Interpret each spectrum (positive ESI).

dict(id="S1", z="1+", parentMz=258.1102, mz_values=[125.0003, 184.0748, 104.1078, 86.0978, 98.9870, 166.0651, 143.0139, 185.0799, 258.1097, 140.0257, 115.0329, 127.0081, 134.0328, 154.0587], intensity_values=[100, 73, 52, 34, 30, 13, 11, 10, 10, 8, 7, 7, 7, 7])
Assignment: Level 3: C8H21NO6P | [M]+ | Glycero-3-phosphocholine or isomer | C[N+](C)(C)CCOP(=O)(O)OCC(O)CO. Compound class: Lipids and lipid-like molecules / Glycerophospholipids. It comes off at 0.2 min.
Peak formulas, by exact mass: 104.1078 C5H14NO+; 125.0003 C2H6O4P+; 184.0748 C5H15NO4P+ (C3H6O2 lost); 258.1097 C8H21NO6P+ (precursor)

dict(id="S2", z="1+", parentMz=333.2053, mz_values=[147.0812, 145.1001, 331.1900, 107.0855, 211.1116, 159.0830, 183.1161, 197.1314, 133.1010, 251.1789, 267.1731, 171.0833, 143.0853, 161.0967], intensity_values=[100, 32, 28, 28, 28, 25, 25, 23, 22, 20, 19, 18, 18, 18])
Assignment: Likely formula C20H28O4 ([M+H]+, ion C20H29O4+). Confidence 0.96. It comes off at 2.2 min.
Peak formulas, by exact mass: 107.0855 C8H11+; 133.1010 C10H13+; 143.0853 C11H11+; 147.0812 C10H11O+; 161.0967 C11H13O+; 183.1161 C14H15+; 251.1789 C19H23+ (CH6O4 lost)

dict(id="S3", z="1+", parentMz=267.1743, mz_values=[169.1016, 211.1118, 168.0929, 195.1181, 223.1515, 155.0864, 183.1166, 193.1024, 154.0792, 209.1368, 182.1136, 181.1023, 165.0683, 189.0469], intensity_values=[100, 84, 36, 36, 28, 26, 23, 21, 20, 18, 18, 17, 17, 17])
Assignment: Ion formula probably C19H23O+. Confidence 0.84. It comes off at 2.3 min.
Peak formulas, by exact mass: 154.0792 C12H10+•; 155.0864 C12H11+; 168.0929 C13H12+•; 169.1016 C13H13+ (C6H10O lost); 181.1023 C14H13+ (C5H10O lost); 183.1166 C14H15+ (C5H8O lost); 193.1024 C15H13+ (C4H10O lost); 195.1181 C15H15+ (C4H8O lost); 211.1118 C15H15O+ (C4H8 lost)

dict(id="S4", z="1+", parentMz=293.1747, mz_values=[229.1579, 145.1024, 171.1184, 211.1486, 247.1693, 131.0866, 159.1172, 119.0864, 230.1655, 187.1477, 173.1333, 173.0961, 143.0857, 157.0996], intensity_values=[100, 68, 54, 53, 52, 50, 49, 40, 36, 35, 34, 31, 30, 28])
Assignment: Likely formula C17H24O4 ([M+H]+, ion C17H25O4+). Confidence 0.93. It comes off at 2.3 min.
Structure candidates for C17H24O4 [M+H]+, most likely first: 37% Aquilarabietic acid K, CC1(C(=O)O)CCCC2(C)C3CCC(=O)CC3C(=O)CC12; 6% CC1(C(=O)O)CCCC2(C)C3CCC(=O)C(O)=C3CCC12; 4% CC1(C(=O)O)CCCC2(C)C1CCC13OC1C(=O)CCC23; 53% not listed
Peak formulas, by exact mass: 119.0864 C9H11+; 131.0866 C10H11+; 143.0857 C11H11+; 145.1024 C11H13+; 159.1172 C12H15+; 171.1184 C13H15+; 173.0961 C12H13O+; 173.1333 C13H17+; 187.1477 C14H19+; 211.1486 C16H19+ (CH6O4 lost); 229.1579 C16H21O+ (CH2O2 + H2O lost); 247.1693 C16H23O2+ (CH2O2 lost)

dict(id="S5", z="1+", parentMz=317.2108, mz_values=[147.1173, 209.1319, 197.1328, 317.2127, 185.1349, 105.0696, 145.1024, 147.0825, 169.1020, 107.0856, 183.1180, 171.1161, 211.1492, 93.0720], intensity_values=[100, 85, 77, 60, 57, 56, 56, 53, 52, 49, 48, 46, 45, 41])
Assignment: Ion formula C20H29O3+; adduct and structure open. Confidence 1.00. It comes off at 2.3 min.
Peak formulas, by exact mass: 105.0696 C8H9+; 107.0856 C8H11+; 145.1024 C11H13+; 147.1173 C11H15+; 169.1020 C13H13+; 183.1180 C14H15+; 197.1328 C15H17+; 211.1492 C16H19+; 317.2127 C20H29O3+ (precursor)

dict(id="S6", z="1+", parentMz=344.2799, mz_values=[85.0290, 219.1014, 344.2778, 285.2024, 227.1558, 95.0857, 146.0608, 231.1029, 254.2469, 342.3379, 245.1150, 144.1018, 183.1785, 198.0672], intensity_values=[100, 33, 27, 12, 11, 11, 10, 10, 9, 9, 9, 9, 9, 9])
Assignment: Ion formula C19H38NO4+; adduct and structure open. Likely class: Fatty Acyls. Confidence 0.98. It comes off at 3.0 min.
Peak formulas, by exact mass: 85.0290 C4H5O2+; 95.0857 C7H11+; 144.1018 C7H14NO2+; 254.2469 C16H32NO+ (C3H6O3 lost); 344.2778 C19H38NO4+ (precursor)

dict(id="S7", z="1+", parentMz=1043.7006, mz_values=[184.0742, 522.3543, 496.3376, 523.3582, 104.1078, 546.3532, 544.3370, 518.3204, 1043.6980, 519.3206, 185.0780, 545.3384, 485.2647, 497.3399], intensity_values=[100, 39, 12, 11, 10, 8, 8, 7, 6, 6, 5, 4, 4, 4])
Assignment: Ion formula C52H105N2O14P2+; adduct and structure open. Likely class: Glycerophospholipids. Confidence 0.90. It comes off at 3.7 min.
Peak formulas, by exact mass: 104.1078 C5H14NO+; 184.0742 C5H15NO4P+; 1043.6980 C52H105N2O14P2+ (precursor)

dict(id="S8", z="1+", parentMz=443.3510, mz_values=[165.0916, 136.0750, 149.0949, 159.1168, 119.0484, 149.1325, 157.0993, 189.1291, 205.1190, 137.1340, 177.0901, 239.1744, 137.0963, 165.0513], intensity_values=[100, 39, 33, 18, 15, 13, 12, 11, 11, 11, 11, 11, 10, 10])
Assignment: Ion formula C29H47O3+; adduct and structure open. Likely class: Prenol lipids. Confidence 0.93. It comes off at 4.6 min.
Structure candidates for C29H46O3 [M+H]+, most likely first: 16% CC(C)=CCCC(C)=CCCC(C)=CCCC(C)(O)CCc1c(C)c(O)c(C)c(C)c1O; 84% not listed
Peak formulas, by exact mass: 119.0484 C8H7O+; 137.0963 C9H13O+; 137.1340 C10H17+; 149.1325 C11H17+; 159.1168 C12H15+; 165.0916 C10H13O2+; 189.1291 C13H17O+

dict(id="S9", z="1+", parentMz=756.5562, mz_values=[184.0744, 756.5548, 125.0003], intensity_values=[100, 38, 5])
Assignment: Fragments are those of a phosphatidylcholine. Mass fits PC 34:3, C42H78NO8P, as [M+H]+. Sum composition; the individual chains are not resolved. It comes off at 7.0 min.
Peak formulas, by exact mass: 125.0003 C2H6O4P+; 184.0744 C5H15NO4P+; 756.5548 C42H79NO8P+ (precursor)

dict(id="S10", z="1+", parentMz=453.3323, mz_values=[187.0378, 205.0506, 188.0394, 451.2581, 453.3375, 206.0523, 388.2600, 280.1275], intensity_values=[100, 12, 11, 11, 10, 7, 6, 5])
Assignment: Ion formula C28H46NaO3+; adduct and structure open. This ion alone may not settle the call. Confidence 0.91. It comes off at 7.6 min.
Peak formulas, by exact mass: 187.0378 C9H8NaO3+; 453.3375 C28H46NaO3+ (precursor)

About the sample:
Organism: Mus musculus
Mass spectrometer: impact
Sample: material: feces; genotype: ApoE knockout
Data set: ApoE-Knockout Mice Hypoxia Antibiotics
MassIVE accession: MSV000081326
